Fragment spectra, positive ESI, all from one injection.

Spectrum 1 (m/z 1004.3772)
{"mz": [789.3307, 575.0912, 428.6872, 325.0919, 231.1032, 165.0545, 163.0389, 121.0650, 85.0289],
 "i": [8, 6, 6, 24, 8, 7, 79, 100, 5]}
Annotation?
No annotation. It comes off at 6.0 min.

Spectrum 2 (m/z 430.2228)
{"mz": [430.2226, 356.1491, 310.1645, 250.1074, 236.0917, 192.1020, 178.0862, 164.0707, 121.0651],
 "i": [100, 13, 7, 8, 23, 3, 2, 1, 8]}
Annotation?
Ion formula probably C24H32NO6+. It comes off at 5.6 min.
Peaks: 430.2226: C24H32NO6+ (precursor) | 356.1491: C20H22NO5+ (loss of C4H10O) | 310.1645: C16H24NO5+ | 250.1074: C13H16NO4+ | 236.0917: C12H14NO4+ | 192.1020: C11H14NO2+ | 178.0862: C10H12NO2+ | 164.0707: C9H10NO2+ | 121.0651: C8H9O+

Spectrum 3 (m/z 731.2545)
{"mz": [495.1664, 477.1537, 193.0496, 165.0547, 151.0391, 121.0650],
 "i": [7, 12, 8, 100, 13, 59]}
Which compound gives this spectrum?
Ion formula probably C36H43O16+. It comes off at 5.6 min.
Peaks: 495.1664: C27H27O9+ | 477.1537: C27H25O8+ | 193.0496: C10H9O4+ | 165.0547: C9H9O3+ | 151.0391: C8H7O3+ | 121.0650: C8H9O+

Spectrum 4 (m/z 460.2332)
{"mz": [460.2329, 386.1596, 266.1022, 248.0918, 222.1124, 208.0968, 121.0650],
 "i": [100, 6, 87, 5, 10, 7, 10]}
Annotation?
Ion formula probably C25H34NO7+. It comes off at 5.5 min.
Peaks: 460.2329: C25H34NO7+ (precursor) | 386.1596: C21H24NO6+ (loss of C4H10O) | 266.1022: C13H16NO5+ | 248.0918: C13H14NO4+ | 222.1124: C12H16NO3+ | 208.0968: C11H14NO3+ | 121.0650: C8H9O+

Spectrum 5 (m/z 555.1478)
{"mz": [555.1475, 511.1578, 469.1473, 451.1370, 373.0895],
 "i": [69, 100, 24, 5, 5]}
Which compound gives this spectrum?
C26H28NaO12+; most likely C26H28O12 as [M+Na]+. No structure assigned. It comes off at 5.5 min.
Peaks: 555.1475: C26H28NaO12+ (precursor) | 511.1578: C25H28NaO10+ (loss of CO2) | 469.1473: C23H26NaO9+ (loss of C3H2O3) | 451.1370: C23H24NaO8+ | 373.0895: C17H18NaO8+

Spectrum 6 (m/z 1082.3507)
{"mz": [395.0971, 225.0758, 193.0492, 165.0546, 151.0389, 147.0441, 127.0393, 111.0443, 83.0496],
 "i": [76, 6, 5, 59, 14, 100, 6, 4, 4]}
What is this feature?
C52H60NO24+; most likely C26H28O12 as [2M+NH4]+. No structure assigned. Class: Cinnamic acids and derivatives. This ion alone may not settle the call. It comes off at 5.5 min.
Peaks: 395.0971: C18H19O10+ | 225.0758: C11H13O5+ | 193.0492: C10H9O4+ | 165.0546: C9H9O3+ | 151.0389: C8H7O3+ | 147.0441: C9H7O2+ | 127.0393: C6H7O3+ | 111.0443: C6H7O2+ | 83.0496: C5H7O+

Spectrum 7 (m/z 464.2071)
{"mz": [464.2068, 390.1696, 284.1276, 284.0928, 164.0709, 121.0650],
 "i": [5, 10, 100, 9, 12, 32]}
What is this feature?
Ion formula C27H30NO6+; adduct and structure open. It comes off at 6.2 min.
Peaks: 464.2068: C27H30NO6+ (precursor) | 390.1696: C24H24NO4+ (loss of C3H6O2) | 284.1276: C17H18NO3+ | 284.0928: C16H14NO4+ | 164.0709: C9H10NO2+ | 121.0650: C8H9O+

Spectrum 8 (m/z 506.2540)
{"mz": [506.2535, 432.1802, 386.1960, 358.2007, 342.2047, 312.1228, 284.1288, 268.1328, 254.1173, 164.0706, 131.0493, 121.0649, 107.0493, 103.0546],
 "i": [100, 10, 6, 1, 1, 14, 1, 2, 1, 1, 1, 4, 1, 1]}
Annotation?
C30H36NO6+; most likely C30H35NO6 as [M+H]+. No structure assigned. Class: Quinolines and derivatives. It comes off at 6.5 min.
Peaks: 506.2535: C30H36NO6+ (precursor) | 432.1802: C26H26NO5+ (loss of C4H10O) | 386.1960: C22H28NO5+ | 358.2007: C21H28NO4+ | 312.1228: C18H18NO4+ | 284.1288: C17H18NO3+ | 268.1328: C17H18NO2+ | 254.1173: C16H16NO2+ | 164.0706: C9H10NO2+ | 131.0493: C9H7O+ | 121.0649: C8H9O+ | 107.0493: C7H7O+ | 103.0546: C8H7+

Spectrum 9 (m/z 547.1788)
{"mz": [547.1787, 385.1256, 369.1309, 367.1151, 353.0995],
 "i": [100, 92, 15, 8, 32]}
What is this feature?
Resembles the [M+Na]+ spectrum of a known compound (COC(=O)C1=COC(OC2OC(CO)C(O)C(O)C2O)C(=CCOC(=O)C=Cc2ccccc2)C1CC(=O)OCCc1ccc(O)cc1, m/z 693.2154); the precursor differs by -C9H6O2. Ion C25H32NaO12+, neutral C25H32O12. Treat the relationship as a lead only. It comes off at 5.4 min.
Peaks: 547.1787: C25H32NaO12+ (precursor) | 385.1256: C19H22NaO7+ | 369.1309: C19H22NaO6+ | 353.0995: C18H18NaO6+

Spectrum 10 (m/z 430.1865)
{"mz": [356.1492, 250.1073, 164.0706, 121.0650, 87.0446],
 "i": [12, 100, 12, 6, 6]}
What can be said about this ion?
Ion formula probably C23H28NO7+. Class: Benzene and substituted derivatives. It comes off at 5.7 min.
Peaks: 356.1492: C20H22NO5+ (loss of C3H6O2) | 250.1073: C13H16NO4+ | 164.0706: C9H10NO2+ | 121.0650: C8H9O+ | 87.0446: C4H7O2+

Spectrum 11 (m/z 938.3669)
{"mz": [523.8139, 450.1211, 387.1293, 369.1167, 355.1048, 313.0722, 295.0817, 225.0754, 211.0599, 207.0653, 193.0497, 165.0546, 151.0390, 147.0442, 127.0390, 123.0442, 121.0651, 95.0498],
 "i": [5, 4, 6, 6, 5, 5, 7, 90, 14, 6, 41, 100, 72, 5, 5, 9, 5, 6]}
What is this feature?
C44H60NO21+; most likely C44H56O21 as [M+NH4]+. No structure assigned. Class: Saccharolipids. It comes off at 5.8 min.
Peaks: 387.1293: C17H23O10+ | 295.0817: C14H15O7+ | 225.0754: C11H13O5+ | 211.0599: C10H11O5+ | 207.0653: C11H11O4+ | 193.0497: C10H9O4+ | 165.0546: C9H9O3+ | 151.0390: C8H7O3+ | 147.0442: C9H7O2+ | 127.0390: C6H7O3+ | 123.0442: C7H7O2+ | 121.0651: C8H9O+ | 95.0498: C6H7O+
Chance of each structure for C44H56O21 [M+NH4]+: CC=C1C(OC2OC(CO)C(O)C(O)C2O)OC=C(C(=O)OC)C1CC(=O)OCC1OC(Oc2ccc(C3OCC4C(c5ccc(OC)c(OC)c5)OCC34)cc2OC)C(O)C(O)C1O (in silico) 0.22 | other 0.78

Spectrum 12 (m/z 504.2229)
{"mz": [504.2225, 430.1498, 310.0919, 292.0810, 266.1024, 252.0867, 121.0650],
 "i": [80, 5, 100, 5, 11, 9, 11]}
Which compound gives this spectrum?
Ion formula probably C26H34NO9+. This ion alone may not settle the call. It comes off at 5.6 min.
Peaks: 504.2225: C26H34NO9+ (precursor) | 430.1498: C22H24NO8+ (loss of C4H10O) | 310.0919: C14H16NO7+ | 292.0810: C14H14NO6+ | 266.1024: C13H16NO5+ | 252.0867: C12H14NO5+ | 121.0650: C8H9O+

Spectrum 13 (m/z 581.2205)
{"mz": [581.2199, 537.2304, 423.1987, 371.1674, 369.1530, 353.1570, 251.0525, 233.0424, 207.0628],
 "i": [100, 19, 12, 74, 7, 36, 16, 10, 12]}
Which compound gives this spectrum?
C26H38NaO13+; most likely C26H38O13 as [M+Na]+. No structure assigned. It comes off at 5.4 min.
Peaks: 581.2199: C26H38NaO13+ (precursor) | 537.2304: C25H38NaO11+ (loss of CO2) | 423.1987: C20H32NaO8+ | 371.1674: C16H28NaO8+ | 369.1530: C16H26NaO8+ | 353.1570: C16H26NaO7+ | 251.0525: C10H12NaO6+ | 233.0424: C10H10NaO5+ | 207.0628: C9H12NaO4+
Chance of each structure for C26H38O13 [M+Na]+: C=CC1C(OC2OC(COC(=O)C(C)=CCCC(C)CCO)C(O)C(O)C2O)OC=C(C(=O)O)C1CC(=O)O 0.39 | other 0.61

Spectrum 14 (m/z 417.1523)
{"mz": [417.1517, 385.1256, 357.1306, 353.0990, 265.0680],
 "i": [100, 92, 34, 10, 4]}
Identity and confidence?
C20H26NaO8+; most likely C20H26O8 as [M+Na]+. No structure assigned. Class: Phenols. It comes off at 5.9 min.
Peaks: 417.1517: C20H26NaO8+ (precursor) | 385.1256: C19H22NaO7+ (loss of CH4O) | 357.1306: C18H22NaO6+ (loss of C2H4O2) | 265.0680: C11H14NaO6+

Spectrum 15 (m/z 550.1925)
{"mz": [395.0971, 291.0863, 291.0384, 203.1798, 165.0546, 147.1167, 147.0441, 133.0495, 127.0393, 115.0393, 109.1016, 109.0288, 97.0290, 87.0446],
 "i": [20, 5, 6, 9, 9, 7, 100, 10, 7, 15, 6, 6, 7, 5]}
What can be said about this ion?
C26H32NO12+; most likely C26H28O12 as [M+NH4]+. No structure assigned. Class: Cinnamic acids and derivatives. It comes off at 5.5 min.
Peaks: 395.0971: C18H19O10+ | 291.0863: C15H15O6+ | 203.1798: C15H23+ | 165.0546: C9H9O3+ | 147.1167: C11H15+ | 147.0441: C9H7O2+ | 133.0495: C5H9O4+ | 127.0393: C6H7O3+ | 115.0393: C5H7O3+ | 109.1016: C8H13+ | 109.0288: C6H5O2+ | 97.0290: C5H5O2+ | 87.0446: C4H7O2+

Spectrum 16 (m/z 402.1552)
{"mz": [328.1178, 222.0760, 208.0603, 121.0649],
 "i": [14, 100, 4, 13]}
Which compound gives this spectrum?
Ion formula C21H24NO7+; adduct and structure open. It comes off at 6.5 min.
Peaks: 328.1178: C18H18NO5+ (loss of C3H6O2) | 222.0760: C11H12NO4+ | 208.0603: C10H10NO4+ | 121.0649: C8H9O+

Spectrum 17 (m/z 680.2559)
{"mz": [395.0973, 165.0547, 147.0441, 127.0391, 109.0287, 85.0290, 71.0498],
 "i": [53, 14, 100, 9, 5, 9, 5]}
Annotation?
C32H42NO15+; most likely C32H38O15 as [M+NH4]+. No structure assigned. Class: Cinnamic acids and derivatives. It comes off at 5.8 min.
Peaks: 395.0973: C18H19O10+ | 165.0547: C9H9O3+ | 147.0441: C9H7O2+ | 127.0391: C6H7O3+ | 109.0287: C6H5O2+ | 85.0290: C4H5O2+ | 71.0498: C4H7O+

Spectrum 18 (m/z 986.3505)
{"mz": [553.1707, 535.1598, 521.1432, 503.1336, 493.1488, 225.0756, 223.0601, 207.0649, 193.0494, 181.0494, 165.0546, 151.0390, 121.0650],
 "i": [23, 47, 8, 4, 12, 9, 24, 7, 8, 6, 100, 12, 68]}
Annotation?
C44H60NO24+; most likely C44H56O24 as [M+NH4]+. No structure assigned. It comes off at 5.6 min.
Peaks: 553.1707: C29H29O11+ | 503.1336: C28H23O9+ | 493.1488: C27H25O9+ | 225.0756: C11H13O5+ | 223.0601: C11H11O5+ | 207.0649: C11H11O4+ | 193.0494: C10H9O4+ | 181.0494: C9H9O4+ | 165.0546: C9H9O3+ | 151.0390: C8H7O3+ | 121.0650: C8H9O+

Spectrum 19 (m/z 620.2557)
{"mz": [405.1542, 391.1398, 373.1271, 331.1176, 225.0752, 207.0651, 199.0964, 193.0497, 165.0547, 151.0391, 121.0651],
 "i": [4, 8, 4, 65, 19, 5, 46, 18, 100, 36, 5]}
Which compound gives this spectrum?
C27H42NO15+; most likely C27H38O15 as [M+NH4]+. No structure assigned. Class: Prenol lipids. It comes off at 5.3 min.
Peaks: 331.1176: C18H19O6+ | 225.0752: C11H13O5+ | 207.0651: C11H11O4+ | 199.0964: C10H15O4+ | 193.0497: C10H9O4+ | 165.0547: C9H9O3+ | 151.0391: C8H7O3+ | 121.0651: C8H9O+
Chance of each structure for C27H38O15 [M+NH4]+: CC=C1C(OC2OC(CO)C(O)C(O)C2O)OC=C(C(=O)OC)C1CC(=O)OCC(C(=O)O)C1CCC(C)C1C(=O)O 0.38 | other 0.62

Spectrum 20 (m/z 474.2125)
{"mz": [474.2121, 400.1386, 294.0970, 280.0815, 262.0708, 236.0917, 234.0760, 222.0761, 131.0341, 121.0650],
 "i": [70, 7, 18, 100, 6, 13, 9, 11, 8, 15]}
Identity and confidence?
Ion formula probably C25H32NO8+. It comes off at 5.7 min.
Peaks: 474.2121: C25H32NO8+ (precursor) | 400.1386: C21H22NO7+ (loss of C4H10O) | 294.0970: C14H16NO6+ | 280.0815: C13H14NO6+ | 262.0708: C13H12NO5+ | 236.0917: C12H14NO4+ | 234.0760: C12H12NO4+ | 222.0761: C11H12NO4+ | 131.0341: C5H7O4+ | 121.0650: C8H9O+

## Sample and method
Organism or sample type: Osmanthus fragrans
Instrument: Orbitrap Fusion
Setting: botanical garden, adult live plants
Material: leaf
Dataset: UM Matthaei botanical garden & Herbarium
Keywords: Plant peptides
MassIVE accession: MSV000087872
